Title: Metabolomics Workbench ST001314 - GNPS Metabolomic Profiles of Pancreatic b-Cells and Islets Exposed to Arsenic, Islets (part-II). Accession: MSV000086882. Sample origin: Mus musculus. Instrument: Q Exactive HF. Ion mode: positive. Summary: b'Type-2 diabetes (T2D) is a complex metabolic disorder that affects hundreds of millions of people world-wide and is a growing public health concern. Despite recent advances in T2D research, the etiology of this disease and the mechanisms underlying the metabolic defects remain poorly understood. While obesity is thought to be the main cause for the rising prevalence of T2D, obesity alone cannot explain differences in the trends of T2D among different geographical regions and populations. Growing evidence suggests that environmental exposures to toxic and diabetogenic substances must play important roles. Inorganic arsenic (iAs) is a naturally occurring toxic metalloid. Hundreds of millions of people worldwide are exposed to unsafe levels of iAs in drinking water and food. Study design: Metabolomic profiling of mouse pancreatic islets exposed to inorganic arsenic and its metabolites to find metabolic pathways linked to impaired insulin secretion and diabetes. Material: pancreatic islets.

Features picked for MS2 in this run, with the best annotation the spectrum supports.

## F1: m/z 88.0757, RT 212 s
88.0756  100 C4H10NO+ precursor,
70.0651  21 C4H8N+ loss of H2O,
71.0128  15,
60.0445  5 C2H6NO+ loss of C2H4,
72.9980  5,
56.9647  5,
72.0443  4 C3H6NO+ loss of CH4,
72.9373  3,
60.0809  3 C3H10N+ loss of CO,
58.0647  2 C3H8N+ loss of CH2O,
56.9423  2
Assignment: Composition C4H10NO+; not identified further. Possibly formed in the source.

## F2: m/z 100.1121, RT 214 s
83.0855  100 C6H11+ loss of NH3,
55.0545  58 C4H7+ loss of C2H7N,
100.1113  34 C6H14N+ precursor,
56.0496  30 C3H6N+ loss of C3H8,
83.0491  13,
83.0127  12,
82.0649  12,
59.0492  10,
72.0446  10,
82.0282  9,
72.0809  7 C4H10N+ loss of C2H4,
70.0650  7 C4H8N+ loss of C2H6,
86.9933  5
Assignment: Likely formula C6H13N ([M+H]+, ion C6H14N+).
Ranked candidates for C6H13N [M+H]+: Cyclohexylamine, NC1CCCCC1 (40%); none of these (60%)

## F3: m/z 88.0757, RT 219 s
88.0756  100 C4H10NO+ precursor,
70.0653  22 C4H8N+ loss of H2O,
71.0127  15,
72.0443  8 C3H6NO+ loss of CH4,
60.0446  6 C2H6NO+ loss of C2H4,
72.9981  6,
60.0809  4 C3H10N+ loss of CO,
75.9448  4,
56.9648  3,
58.0653  3 C3H8N+ loss of CH2O,
60.9577  2
Assignment: Composition C4H10NO+; not identified further. Possibly formed in the source.

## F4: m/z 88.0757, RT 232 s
88.0757  100 C4H10NO+ precursor,
70.0652  23 C4H8N+ loss of H2O,
71.0127  16,
72.0443  7 C3H6NO+ loss of CH4,
56.9649  7,
72.9979  6,
60.0447  5 C2H6NO+ loss of C2H4,
60.0808  4 C3H10N+ loss of CO,
75.9448  4,
60.9577  3,
55.0327  2
Assignment: Likely formula C4H9NO ([M+H]+, ion C4H10NO+).
Ranked candidates for C4H9NO [M+H]+: Dimethylacetamide, CC(=O)N(C)C (31%); Isobutyramide, CC(C)C(N)=O (6%); none of these (63%)

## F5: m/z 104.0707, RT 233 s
58.0655  100 C3H8N+ loss of CH2O2,
72.9369  48,
104.0704  36 C4H10NO2+ precursor,
90.9476  31,
85.9631  11,
91.0572  8,
86.0595  7 C4H8NO+ loss of H2O,
71.9516  7,
73.0470  7,
86.9545  7,
84.9604  5
Assignment: Likely formula C4H9NO2 ([M+H]+, ion C4H10NO2+).
Ranked candidates for C4H9NO2 [M+H]+: 2-aminobutyric acid, CCC(N)C(=O)O (50%); Dimethylglycine, CN(C)CC(=O)O (5%); none of these (45%)

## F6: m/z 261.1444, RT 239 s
243.1335  100 C11H19N2O4+ loss of H2O,
197.1281  90 C10H17N2O2+ loss of CH2O2 + H2O,
132.1017  75 C6H14NO2+ loss of C5H7NO3,
86.0963  53 C5H12N+ loss of C6H9NO5,
84.0443  48 C4H6NO+ loss of C7H15NO4,
102.0549  18 C4H8NO2+ loss of C7H13NO3,
242.9277  16,
225.1232  8 C11H17N2O3+ loss of 2 H2O,
141.0658  6 C6H9N2O2+ loss of C5H12O3,
129.0661  5 C5H9N2O2+ loss of C6H12O3,
244.1380  5,
198.1317  4,
84.9601  3,
120.0800  2,
214.9264  2
Assignment: Likely formula C11H20N2O5 ([M+H]+, ion C11H21N2O5+).
Ranked candidates for C11H20N2O5 [M+H]+: glutamylisoleucine, CCC(C)C(NC(=O)C(N)CCC(=O)O)C(=O)O (43%); Glu-Leu, CC(C)CC(NC(=O)C(N)CCC(=O)O)C(=O)O (3%); gamma-Glu-Ile, CCC(C)C(NC(=O)CCC(N)C(=O)O)C(=O)O (3%); none of these (51%)

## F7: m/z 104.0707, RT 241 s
58.0653  100 C3H8N+ loss of CH2O2,
72.9370  43,
104.0706  36 C4H10NO2+ precursor,
90.9474  26,
85.9632  10,
86.0604  9 C4H8NO+ loss of H2O,
91.0579  9,
87.0439  5 C4H7O2+ loss of NH3,
73.0473  5
Assignment: Likely formula C4H9NO2 ([M+H]+, ion C4H10NO2+).
Ranked candidates for C4H9NO2 [M+H]+: 2-aminobutyric acid, CCC(N)C(=O)O (49%); Dimethylglycine, CN(C)CC(=O)O (5%); none of these (46%)

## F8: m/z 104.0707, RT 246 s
58.0652  100 C3H8N+ loss of CH2O2,
72.9369  48,
104.0704  41 C4H10NO2+ precursor,
90.9476  33,
86.0596  13 C4H8NO+ loss of H2O,
85.9628  9,
91.0572  8,
71.9516  8,
87.0438  7 C4H7O2+ loss of NH3
Assignment: Likely formula C4H9NO2 ([M+H]+, ion C4H10NO2+).
Ranked candidates for C4H9NO2 [M+H]+: 2-aminobutyric acid, CCC(N)C(=O)O (50%); Dimethylglycine, CN(C)CC(=O)O (5%); none of these (45%)

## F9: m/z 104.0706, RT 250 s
58.0653  100 C3H8N+ loss of CH2O2,
104.0705  38 C4H10NO2+ precursor,
72.9371  36,
90.9477  22,
85.9633  16,
91.0572  10,
86.0598  9 C4H8NO+ loss of H2O,
56.9424  8,
71.9519  7,
87.0452  5,
61.0395  5
Assignment: Likely formula C4H9NO2 ([M+H]+, ion C4H10NO2+).
Ranked candidates for C4H9NO2 [M+H]+: 2-aminobutyric acid, CCC(N)C(=O)O (50%); Dimethylglycine, CN(C)CC(=O)O (5%); none of these (45%)

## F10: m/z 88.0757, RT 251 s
88.0756  100 C4H10NO+ precursor,
70.0652  23 C4H8N+ loss of H2O,
71.0125  14,
72.0442  7 C3H6NO+ loss of CH4,
60.0445  5 C2H6NO+ loss of C2H4,
56.9649  5,
72.9980  5,
60.0810  5 C3H10N+ loss of CO,
58.0655  3 C3H8N+ loss of CH2O,
75.9439  2,
57.0340  2 C3H5O+ loss of CH5N
Assignment: Likely formula C4H9NO ([M+H]+, ion C4H10NO+).
Ranked candidates for C4H9NO [M+H]+: Dimethylacetamide, CC(=O)N(C)C (31%); Isobutyramide, CC(C)C(N)=O (6%); none of these (63%)

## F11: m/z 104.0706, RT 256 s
58.0654  100 C3H8N+ loss of CH2O2,
104.0707  43 C4H10NO2+ precursor,
72.9369  42,
90.9481  28,
91.0572  16,
85.9626  11,
87.0441  10 C4H7O2+ loss of NH3,
86.0598  8 C4H8NO+ loss of H2O,
71.9516  7,
86.9541  7,
60.0805  6 C3H10N+ loss of CO2,
53.9184  5
Assignment: Likely formula C4H9NO2 ([M+H]+, ion C4H10NO2+).
Ranked candidates for C4H9NO2 [M+H]+: 2-aminobutyric acid, CCC(N)C(=O)O (50%); Dimethylglycine, CN(C)CC(=O)O (5%); none of these (45%)

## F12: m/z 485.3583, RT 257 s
485.3575  100 C26H49N2O6+ precursor,
102.0912  60 C5H12NO+,
184.1692  32 C11H22NO+,
302.1952  7 C15H28NO5+ loss of C11H21NO,
123.1167  6 C9H15+,
202.1077  6 C9H16NO4+,
385.2668  6,
128.1068  6 C7H14NO+,
84.0807  5 C5H10N+,
53.9254  3,
185.1722  2,
103.0945  2,
284.1846  1,
162.0757  1,
81.0694  1,
85.0644  1
Assignment: Likely formula C26H48N2O6 ([M+H]+, ion C26H49N2O6+).
Ranked candidates for C26H48N2O6 [M+H]+: CC1(C)CC(OC(=O)CCC(=O)OC2CC(C)(C)N(CCO)C(C)(C)C2)CC(C)(C)N1CCO (49%); CCON1C(C)(C)CC(OC(=O)CCC(=O)OC2CC(C)(C)N(OCC)C(C)(C)C2)CC1(C)C (5%); none of these (46%)

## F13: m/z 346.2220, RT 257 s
346.2225  100 C17H32NO6+ precursor,
202.1070  71 C9H16NO4+ loss of C8H16O2,
145.0494  15 C6H9O4+,
162.0760  14 C6H12NO4+ loss of C11H20O2,
73.0283  12 C3H5O2+,
123.1167  5 C9H15+,
102.0911  5 C5H12NO+,
129.0912  4 C7H13O2+,
85.0645  3 C5H9O+,
103.0748  3,
84.0806  2,
246.1326  2
Assignment: Ion formula probably C17H32NO6+.

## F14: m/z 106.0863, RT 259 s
106.0863  100 C4H12NO2+ precursor,
88.0756  81 C4H10NO+ loss of H2O,
70.0651  53 C4H8N+ loss of 2 H2O,
56.9648  21,
88.9525  17,
60.0444  9 C2H6NO+ loss of C2H6O,
91.9407  7
Assignment: Composition C4H12NO2+; not identified further. Possibly formed in the source.

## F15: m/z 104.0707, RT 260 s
58.0652  100 C3H8N+ loss of CH2O2,
104.0706  39 C4H10NO2+ precursor,
72.9368  36,
90.9480  22,
85.9630  13,
91.0574  9,
86.0591  9 C4H8NO+ loss of H2O,
60.0806  8 C3H10N+ loss of CO2,
73.0469  5,
56.9424  5,
71.9511  5
Assignment: Likely formula C4H9NO2 ([M+H]+, ion C4H10NO2+).
Ranked candidates for C4H9NO2 [M+H]+: 2-aminobutyric acid, CCC(N)C(=O)O (50%); Dimethylglycine, CN(C)CC(=O)O (5%); none of these (45%)

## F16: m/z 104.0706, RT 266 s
58.0653  100 C3H8N+ loss of CH2O2,
72.9372  42,
104.0705  36 C4H10NO2+ precursor,
90.9472  18,
85.9627  17,
86.0594  11 C4H8NO+ loss of H2O,
91.0565  11,
71.9514  8,
87.0439  6 C4H7O2+ loss of NH3,
61.0394  5,
86.9540  5,
101.8671  5
Assignment: Likely formula C4H9NO2 ([M+H]+, ion C4H10NO2+).
Ranked candidates for C4H9NO2 [M+H]+: 2-aminobutyric acid, CCC(N)C(=O)O (50%); Dimethylglycine, CN(C)CC(=O)O (5%); none of these (45%)

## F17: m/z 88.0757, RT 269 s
88.0755  100 C4H10NO+ precursor,
70.0652  26 C4H8N+ loss of H2O,
71.0130  14,
72.9980  6,
72.0442  6 C3H6NO+ loss of CH4,
60.0809  5 C3H10N+ loss of CO,
56.9648  5,
60.0445  4 C2H6NO+ loss of C2H4,
58.0653  3 C3H8N+ loss of CH2O,
56.0492  3 C3H6N+ loss of CH4O
Assignment: Likely formula C4H9NO ([M+H]+, ion C4H10NO+).
Ranked candidates for C4H9NO [M+H]+: Dimethylacetamide, CC(=O)N(C)C (31%); Isobutyramide, CC(C)C(N)=O (6%); none of these (63%)

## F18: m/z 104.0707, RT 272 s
58.0653  100 C3H8N+ loss of CH2O2,
104.0701  42 C4H10NO2+ precursor,
72.9369  39,
90.9475  21,
91.0571  11,
86.0594  8 C4H8NO+ loss of H2O,
61.0393  7
Assignment: Likely formula C4H9NO2 ([M+H]+, ion C4H10NO2+).
Ranked candidates for C4H9NO2 [M+H]+: 2-aminobutyric acid, CCC(N)C(=O)O (34%); Dimethylglycine, CN(C)CC(=O)O (6%); 2-hydroxy-N,N-dimethylacetamide, CN(C)C(=O)CO (4%); none of these (56%)
